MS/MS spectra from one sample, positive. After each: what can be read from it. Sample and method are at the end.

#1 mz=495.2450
{"peak_mz": [120.081, 267.134, 86.096, 229.119, 235.108, 249.124, 201.124, 183.113], "rel_int": [100, 26, 22, 15, 12, 11, 9, 8], "ion": ["C8H10N+", "C13H19N2O4+", "C5H12N+", "C10H17N2O4+", "C12H15N2O3+", "C13H17N2O3+", "C9H17N2O3+", "C9H15N2O2+"]}
Call: C23H35N4O8+; most likely C23H34N4O8 as [M+H]+. No structure assigned. Confidence 0.95. Eluted at 227 s.

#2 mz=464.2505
{"peak_mz": [86.096, 242.150, 131.118, 225.124, 120.081, 208.097, 223.108, 231.113], "rel_int": [100, 41, 41, 20, 15, 12, 9, 8], "ion": ["C5H12N+", "C11H20N3O3+", "C6H15N2O+", "C11H17N2O3+", "C8H10N+", "C11H14NO3+", "C11H15N2O3+", "C13H15N2O2+"]}
Call: C22H34N5O6+; most likely C22H33N5O6 as [M+H]+. No structure assigned. Class: Polypeptides. Confidence 0.98. Eluted at 227 s.
Possible structures for C22H33N5O6 [M+H]+ (probability): CC(C)CC(N)C(=O)NC(CCC(N)=O)C(=O)NCC(=O)NC(Cc1ccccc1)C(=O)O (in silico): 0.13 | CCC(C)C(N)C(=O)NC(CCC(N)=O)C(=O)NCC(=O)NC(Cc1ccccc1)C(=O)O (in silico): 0.04 | none of these: 0.83

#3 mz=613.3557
{"peak_mz": [284.124, 383.193, 613.354, 397.209, 155.081, 86.096, 169.133, 369.213, 496.275, 514.286, 197.128, 355.197, 468.281, 256.129, 254.150, 127.086, 300.155, 231.170, 215.139, 86.060, 243.134, 187.071], "rel_int": [100, 38, 33, 29, 29, 24, 21, 21, 18, 18, 16, 15, 14, 12, 9, 7, 7, 6, 6, 5, 4, 4], "ion": ["C12H18N3O5+", "C17H27N4O6+", "C28H49N6O9+ (precursor)", "C18H29N4O6+", "C7H11N2O2+", "C5H12N+", "C9H17N2O+", "", "C23H38N5O7+ (loss of C5H11NO2)", "C23H40N5O8+ (loss of C5H9NO)", "C10H17N2O2+", "", "C22H38N5O6+ (loss of C6H11NO3)", "C11H18N3O4+", "C12H20N3O3+", "C6H11N2O+", "C13H22N3O5+", "C11H23N2O3+", "C10H19N2O3+", "C4H8NO+", "C11H19N2O4+", "C7H11N2O4+"]}
Call: C28H49N6O9+; most likely C28H48N6O9 as [M+H]+. No structure assigned. Confidence 0.91. Eluted at 227 s.

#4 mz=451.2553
{"peak_mz": [120.081, 86.096, 157.134, 267.134, 70.065, 249.124, 153.102, 185.129, 201.106, 189.123], "rel_int": [100, 43, 37, 23, 14, 12, 8, 7, 7, 4], "ion": ["C8H10N+", "C5H12N+", "C8H17N2O+", "C13H19N2O4+ (loss of C9H16N2O2)", "C4H8N+", "C13H17N2O3+", "C8H13N2O+", "C9H17N2O2+", "", "C8H17N2O3+"]}
Call: C22H35N4O6+; most likely C22H34N4O6 as [M+H]+. No structure assigned. Class: Polypeptides. Confidence 0.99. Eluted at 229 s.
Possible structures for C22H34N4O6 [M+H]+ (probability): CCC(C)C(NC(=O)C(C)N)C(=O)NC(Cc1ccccc1)C(=O)NC(C(=O)O)C(C)O (in silico): 0.10 | none of these: 0.90

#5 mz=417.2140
{"peak_mz": [127.087, 70.065, 155.081, 120.081, 116.071, 302.150, 263.139, 274.155], "rel_int": [100, 52, 49, 33, 20, 12, 6, 5], "ion": ["C6H11N2O+", "C4H8N+", "C7H11N2O2+", "C8H10N+", "C5H10NO2+", "C16H20N3O3+ (loss of C5H9NO2)", "C14H19N2O3+ (loss of C7H10N2O2)", "C15H20N3O2+ (loss of C6H9NO3)"]}
Call: C21H29N4O5+; most likely C21H28N4O5 as [M+H]+. No structure assigned. Class: Polypeptides. Confidence 1.00. Eluted at 229 s.
Possible structures for C21H28N4O5 [M+H]+ (probability): NCC(=O)N1CCCC1C(=O)NC(Cc1ccccc1)C(=O)N1CCCC1C(=O)O (in silico): 0.21 | none of these: 0.79

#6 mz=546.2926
{"peak_mz": [233.129, 261.123, 376.187, 116.071, 245.113, 86.096, 72.081, 185.165, 187.144, 279.134, 136.076, 143.118, 328.186, 213.160, 127.087, 201.123, 215.139, 110.071, 155.081, 296.197, 237.135, 169.134], "rel_int": [100, 70, 38, 22, 19, 17, 15, 14, 12, 12, 11, 9, 9, 8, 7, 7, 6, 5, 5, 5, 5, 4], "ion": ["C13H17N2O2+", "C14H17N2O3+", "C19H26N3O5+ (loss of C8H14N2O2)", "C5H10NO2+", "C10H17N2O5+", "C5H12N+", "C4H10N+", "C10H21N2O+", "C9H19N2O2+", "C14H19N2O4+", "C8H10NO+", "C7H15N2O+", "C15H26N3O5+", "C11H21N2O2+", "C6H11N2O+", "C9H17N2O3+", "C10H19N2O3+", "C5H8N3+", "C7H11N2O2+", "C15H26N3O3+", "C11H17N4O2+", "C9H17N2O+"]}
Call: C27H40N5O7+; most likely C27H39N5O7 as [M+H]+. No structure assigned. Class: Polypeptides. Confidence 0.90. Eluted at 230 s.
Possible structures for C27H39N5O7 [M+H]+ (probability): CC(N)C(=O)NC(C(=O)N1CCCC1C(=O)NC(Cc1ccc(O)cc1)C(=O)N1CCCC1C(=O)O)C(C)C: 0.09 | CCC(C)C(NC(=O)CN)C(=O)N1CCCC1C(=O)NC(Cc1ccc(O)cc1)C(=O)N1CCCC1C(=O)O (in silico): 0.03 | none of these: 0.88

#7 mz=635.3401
{"peak_mz": [314.171, 217.118, 86.096, 296.161, 427.256, 183.149, 419.230, 211.144], "rel_int": [100, 36, 14, 11, 7, 5, 5, 4], "ion": ["C14H24N3O5+", "C9H17N2O4+", "C5H12N+", "C14H22N3O4+", "", "C10H19N2O+", "C21H31N4O5+", "C11H19N2O2+"]}
Call: C30H47N6O9+; most likely C30H46N6O9 as [M+H]+. No structure assigned. Class: Polypeptides. Confidence 0.94. Eluted at 230 s.
Possible structures for C30H46N6O9 [M+H]+ (probability): CC(C)CC(NC(=O)C1CCCN1C(=O)C1CCC(=O)N1)C(=O)N1CCCC1C(=O)N1CCCC1C(=O)NC(C(=O)O)C(C)O (in silico): 0.13 | CCC(C)C(NC(=O)C1CCCN1C(=O)C1CCC(=O)N1)C(=O)N1CCCC1C(=O)N1CCCC1C(=O)NC(C(=O)O)C(C)O (in silico): 0.03 | none of these: 0.84

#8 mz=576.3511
{"peak_mz": [251.150, 223.155, 183.149, 211.144, 110.071, 326.208, 116.070, 178.134, 461.287, 576.350, 229.155, 86.096, 206.129], "rel_int": [100, 84, 77, 70, 54, 48, 27, 14, 13, 12, 8, 6, 4], "ion": ["C12H19N4O2+", "C11H19N4O+", "C10H19N2O+", "C11H19N2O2+", "C5H8N3+", "", "C5H10NO2+", "C10H16N3+", "C23H37N6O4+ (loss of C5H9NO2)", "C28H46N7O6+ (precursor)", "C11H21N2O3+", "C5H12N+", "C11H16N3O+"]}
Call: C28H46N7O6+; most likely C28H45N7O6 as [M+H]+. No structure assigned. Class: Polypeptides. Confidence 0.99. Eluted at 231 s.
Possible structures for C28H45N7O6 [M+H]+ (probability): CC(C)CC(NC(=O)C1CCCN1C(=O)C(CC(C)C)NC(=O)C(N)Cc1cnc[nH]1)C(=O)N1CCCC1C(=O)O: 0.30 | CC(C)CC(N)C(=O)NC(Cc1cnc[nH]1)C(=O)N1CCCC1C(=O)NC(CC(C)C)C(=O)N1CCCC1C(=O)O (in silico): 0.04 | none of these: 0.66

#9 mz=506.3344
{"peak_mz": [129.102, 84.081, 70.065, 245.113, 120.080, 265.155, 242.186, 506.333, 72.081, 86.096, 197.165, 233.165, 231.149, 224.176, 389.255, 101.107, 261.159, 371.244, 229.093, 225.160], "rel_int": [100, 75, 58, 55, 33, 26, 17, 17, 16, 14, 11, 11, 11, 9, 6, 6, 6, 5, 5, 4], "ion": ["C6H13N2O+", "C5H10N+", "C4H8N+", "C10H17N2O5+", "C8H10N+", "C14H21N2O3+", "C12H24N3O2+", "C26H44N5O5+ (precursor)", "C4H10N+", "C5H12N+", "C11H21N2O+", "C14H21N2O+", "C14H19N2O+", "C12H22N3O+", "C21H33N4O3+ (loss of C5H11NO2)", "C5H13N2+", "C15H21N2O2+", "C21H31N4O2+ (loss of C5H13NO3)", "C8H13N4O4+", "C12H21N2O2+"]}
Call: C26H44N5O5+; most likely C26H43N5O5 as [M+H]+. No structure assigned. Class: Polypeptides. Confidence 0.93. Eluted at 232 s.

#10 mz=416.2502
{"peak_mz": [103.039, 89.060, 133.086, 87.044, 70.065, 177.113, 147.065, 86.096], "rel_int": [100, 76, 41, 18, 9, 8, 7, 6], "ion": ["C4H7O3+", "C4H9O2+", "", "C4H7O2+", "", "C8H17O4+", "C6H11O4+", ""]}
Call: C17H38NO10+; most likely C17H34O10 as [M+NH4]+. No structure assigned. Confidence 0.92. Eluted at 233 s.
Possible structures for C17H34O10 [M+NH4]+ (probability): COC(=O)COCCOCCOCCOCCOCCOCCOCCO: 0.37 | O=C(O)CCOCCOCCOCCOCCOCCOCCOCCO: 0.07 | none of these: 0.56

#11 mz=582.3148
{"peak_mz": [187.144, 159.113, 270.145, 288.155, 86.096, 187.108, 215.139, 383.229, 200.139, 295.166, 182.081, 74.060, 355.234, 169.133, 155.118, 401.239, 372.660, 396.212, 183.113, 136.076, 244.129, 84.044], "rel_int": [100, 97, 80, 58, 56, 39, 39, 35, 24, 21, 14, 12, 9, 8, 8, 7, 7, 7, 7, 6, 6, 5], "ion": ["C9H19N2O2+", "C7H15N2O2+", "C12H20N3O4+", "C12H22N3O5+", "C5H12N+", "C8H15N2O3+", "C10H19N2O3+", "", "C9H18N3O2+", "C15H23N2O4+", "C9H12NO3+", "C3H8NO+", "", "C9H17N2O+", "C8H15N2O+", "C18H33N4O6+ (loss of C9H11NO3)", "", "C19H30N3O6+ (loss of C8H14N2O3)", "C9H15N2O2+", "C8H10NO+", "C10H18N3O4+", "C4H6NO+"]}
Call: C27H44N5O9+; most likely C27H43N5O9 as [M+H]+. No structure assigned. Class: Carboxylic acids and derivatives. Confidence 0.99. Eluted at 234 s.

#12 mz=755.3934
{"peak_mz": [527.282, 212.103, 316.187, 183.149, 211.144, 422.240, 309.156, 184.108, 394.246, 201.123, 86.096, 755.393, 167.082, 195.077, 405.214, 510.255, 298.177, 325.188, 264.135, 171.076, 377.220, 219.135], "rel_int": [100, 93, 89, 61, 33, 27, 13, 12, 11, 11, 10, 10, 9, 9, 6, 6, 6, 6, 5, 5, 5, 5], "ion": ["", "C9H14N3O3+", "", "C10H19N2O+", "C11H19N2O2+", "", "", "C8H14N3O2+", "C19H32N5O4+", "C9H17N2O3+", "C5H12N+", "C33H55N8O12+ (precursor)", "C8H11N2O2+", "C9H11N2O3+", "", "", "", "", "C13H18N3O3+", "C7H11N2O3+", "", ""]}
Call: C33H55N8O12+; most likely C33H54N8O12 as [M+H]+. No structure assigned. Confidence 0.96. Eluted at 235 s.

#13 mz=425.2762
{"peak_mz": [70.065, 183.149, 211.144, 72.081, 169.133, 310.213, 116.071, 197.128, 215.139, 86.096, 425.276, 98.060, 312.192, 126.055], "rel_int": [100, 76, 75, 66, 48, 39, 33, 31, 17, 14, 11, 8, 7, 4], "ion": ["C4H8N+", "C10H19N2O+", "C11H19N2O2+", "C4H10N+", "C9H17N2O+", "C16H28N3O3+ (loss of C5H9NO2)", "C5H10NO2+", "C10H17N2O2+", "C10H19N2O3+", "C5H12N+", "C21H37N4O5+ (precursor)", "C5H8NO+", "C15H26N3O4+ (loss of C6H11NO)", "C6H8NO2+"]}
Call: C21H37N4O5+; most likely C21H36N4O5 as [M+H]+. No structure assigned. Confidence 1.00. Eluted at 235 s.
Possible structures for C21H36N4O5 [M+H]+ (probability): CC(C)CC(N)C(=O)N1CCCC1C(=O)NC(C(=O)N1CCCC1C(=O)O)C(C)C (in silico): 0.11 | CCC(C)C(N)C(=O)N1CCCC1C(=O)NC(C(=O)N1CCCC1C(=O)O)C(C)C (in silico): 0.03 | none of these: 0.86

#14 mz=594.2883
{"peak_mz": [120.081, 200.139, 262.119, 406.173, 519.255, 292.130, 86.096, 491.260, 502.229, 474.234, 361.151, 228.135, 213.124, 177.102, 247.108, 389.146, 330.181, 360.191, 319.140, 183.113, 274.119], "rel_int": [100, 26, 26, 26, 19, 15, 13, 13, 12, 12, 11, 9, 9, 8, 5, 5, 5, 5, 4, 4, 4], "ion": ["C8H10N+", "C9H18N3O2+", "C13H16N3O3+", "C18H24N5O6+ (loss of C8H16N2O3)", "C24H35N6O7+ (loss of C2H5NO2)", "", "C5H12N+", "C23H35N6O6+ (loss of C3H5NO3)", "C24H32N5O7+ (loss of C2H8N2O2)", "C23H32N5O6+ (loss of C3H8N2O3)", "", "C10H18N3O3+", "C10H17N2O3+", "C10H13N2O+", "C13H15N2O3+", "C18H21N4O6+", "C18H24N3O3+", "C19H26N3O4+", "C15H19N4O4+", "C9H15N2O2+", "C14H16N3O3+"]}
Call: C26H40N7O9+; most likely C26H39N7O9 as [M+H]+. No structure assigned. Class: Polypeptides. Confidence 0.99. Eluted at 236 s.

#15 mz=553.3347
{"peak_mz": [229.155, 212.103, 325.187, 553.333, 87.055, 440.250, 183.149, 211.144, 343.197, 309.145, 86.096, 326.171, 184.108, 195.076, 267.134, 308.160, 239.139, 167.081], "rel_int": [100, 39, 29, 25, 17, 17, 15, 15, 14, 14, 9, 8, 8, 7, 6, 6, 5, 5], "ion": ["C11H21N2O3+", "C9H14N3O3+", "C15H25N4O4+", "C26H45N6O7+ (precursor)", "C3H7N2O+", "C20H34N5O6+ (loss of C6H11NO)", "C10H19N2O+", "C11H19N2O2+", "C15H27N4O5+", "C15H21N2O5+", "C5H12N+", "C15H24N3O5+", "C8H14N3O2+", "C9H11N2O3+", "C13H19N2O4+", "C15H22N3O4+", "C12H19N2O3+", "C8H11N2O2+"]}
Call: C26H45N6O7+; most likely C26H44N6O7 as [M+H]+. No structure assigned. Confidence 0.98. Eluted at 236 s.

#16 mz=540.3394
{"peak_mz": [183.149, 427.256, 211.144, 86.096, 330.203, 98.060, 308.198, 126.055, 540.339, 312.193, 421.282, 233.150, 195.113], "rel_int": [100, 90, 83, 48, 39, 23, 21, 15, 12, 10, 8, 7, 6], "ion": ["C10H19N2O+", "C20H35N4O6+ (loss of C6H11NO)", "C11H19N2O2+", "C5H12N+", "C15H28N3O5+", "C5H8NO+", "C16H26N3O3+", "C6H8NO2+", "C26H46N5O7+ (precursor)", "C15H26N3O4+", "", "C10H21N2O4+", "C10H15N2O2+"]}
Call: C26H46N5O7+; most likely C26H45N5O7 as [M+H]+. No structure assigned. Class: Polypeptides. Confidence 1.00. Eluted at 237 s.
Possible structures for C26H45N5O7 [M+H]+ (probability): CCC(C)C(N)C(=O)N1CCCC1C(=O)N1CCCC1C(=O)NC(CC(C)C)C(=O)NC(C(=O)O)C(C)O: 0.46 | CCC(C)C(N)C(=O)N1CCCC1C(=O)N1CCCC1C(=O)NC(C(=O)NC(C(=O)O)C(C)O)C(C)CC (in silico): 0.04 | CC(C)CC(N)C(=O)N1CCCC1C(=O)N1CCCC1C(=O)NC(CC(C)C)C(=O)NC(C(=O)O)C(C)O (in silico): 0.03 | none of these: 0.47

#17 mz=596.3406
{"peak_mz": [329.182, 212.103, 127.087, 155.082, 232.130, 312.156, 86.096, 266.150, 213.087, 215.103, 184.108], "rel_int": [100, 32, 21, 14, 14, 11, 8, 7, 6, 6, 4], "ion": ["C14H25N4O5+", "C9H14N3O3+", "C6H11N2O+", "C7H11N2O2+", "", "", "C5H12N+", "C13H20N3O3+", "", "", "C8H14N3O2+"]}
Call: C27H46N7O8+; most likely C27H45N7O8 as [M+H]+. No structure assigned. Class: Polypeptides. Confidence 0.96. Eluted at 237 s.

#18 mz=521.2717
{"peak_mz": [101.071, 143.118, 84.044, 231.113, 86.096, 299.172, 171.113, 333.156, 89.060, 120.081, 259.108, 230.129, 133.086, 351.166, 248.140, 334.140, 223.108, 188.139, 258.124], "rel_int": [100, 89, 73, 39, 28, 27, 25, 20, 13, 13, 11, 11, 8, 7, 7, 5, 5, 5, 4], "ion": ["C4H9N2O+", "C7H15N2O+", "C4H6NO+", "C13H15N2O2+", "C5H12N+", "C13H23N4O4+", "C8H15N2O2+", "C16H21N4O4+ (loss of C8H16N2O3)", "", "C8H10N+", "C14H15N2O3+", "C13H16N3O+", "", "C16H23N4O5+ (loss of C8H14N2O2)", "C13H18N3O2+", "C16H20N3O5+ (loss of C8H17N3O2)", "C11H15N2O3+", "C8H18N3O2+", "C14H16N3O2+"]}
Call: C24H37N6O7+; most likely C24H36N6O7 as [M+H]+. No structure assigned. Class: Polypeptides. Confidence 1.00. Eluted at 238 s.

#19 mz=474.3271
{"peak_mz": [89.060, 133.086, 177.112, 87.044, 86.096, 283.175, 429.269, 327.201], "rel_int": [100, 59, 12, 9, 8, 7, 6, 5], "ion": ["C4H9O2+", "", "C8H17O4+", "C4H7O2+", "", "C12H27O7+ (loss of C9H21NO3)", "C19H41O10+ (loss of C2H7N)", "C14H31O8+ (loss of C7H17NO2)"]}
Call: C21H48NO10+; most likely C21H44O10 as [M+NH4]+. No structure assigned. Confidence 0.93. Eluted at 238 s.
Possible structures for C21H44O10 [M+NH4]+ (probability): CCCOCCOCCOCCOCCOCCOCCOCCOCCOCCO: 0.10 | CC(O)COC(C)COC(C)COCCOCCOCCOCCOCCOCCO (in silico): 0.08 | CC(CO)OCC(C)OCC(C)OCCOCCOCCOCCOCCOCCO (in silico): 0.07 | CC(C)OCCOCCOCCOCCOCCOCCOCCOCCOCCO: 0.03 | none of these: 0.72

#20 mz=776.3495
{"peak_mz": [203.103, 411.188, 340.150, 136.076, 383.193, 197.128, 225.123, 574.250, 366.166, 546.255], "rel_int": [100, 74, 65, 29, 23, 20, 17, 11, 9, 8], "ion": ["C8H15N2O4+", "", "", "C8H10NO+", "", "C10H17N2O2+", "C11H17N2O3+", "", "", ""]}
Call: C35H50N7O13+; most likely C35H49N7O13 as [M+H]+. No structure assigned. Class: Polypeptides. Confidence 0.95. Eluted at 239 s.
Possible structures for C35H49N7O13 [M+H]+ (probability): CC(C)CC(NC(=O)C1CCC(=O)N1)C(=O)NC(CC(=O)O)C(=O)NC(C)C(=O)NC(Cc1ccc(O)cc1)C(=O)N1CCCC1C(=O)NC(CO)C(=O)O (in silico): 0.10 | none of these: 0.90

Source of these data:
Organism: Burkholderia
Instrument: Orbitrap ID-X
Method: Orbitrap ID-X LC-MS/MS
Medium: M20
Extract: XAD resin
Dataset: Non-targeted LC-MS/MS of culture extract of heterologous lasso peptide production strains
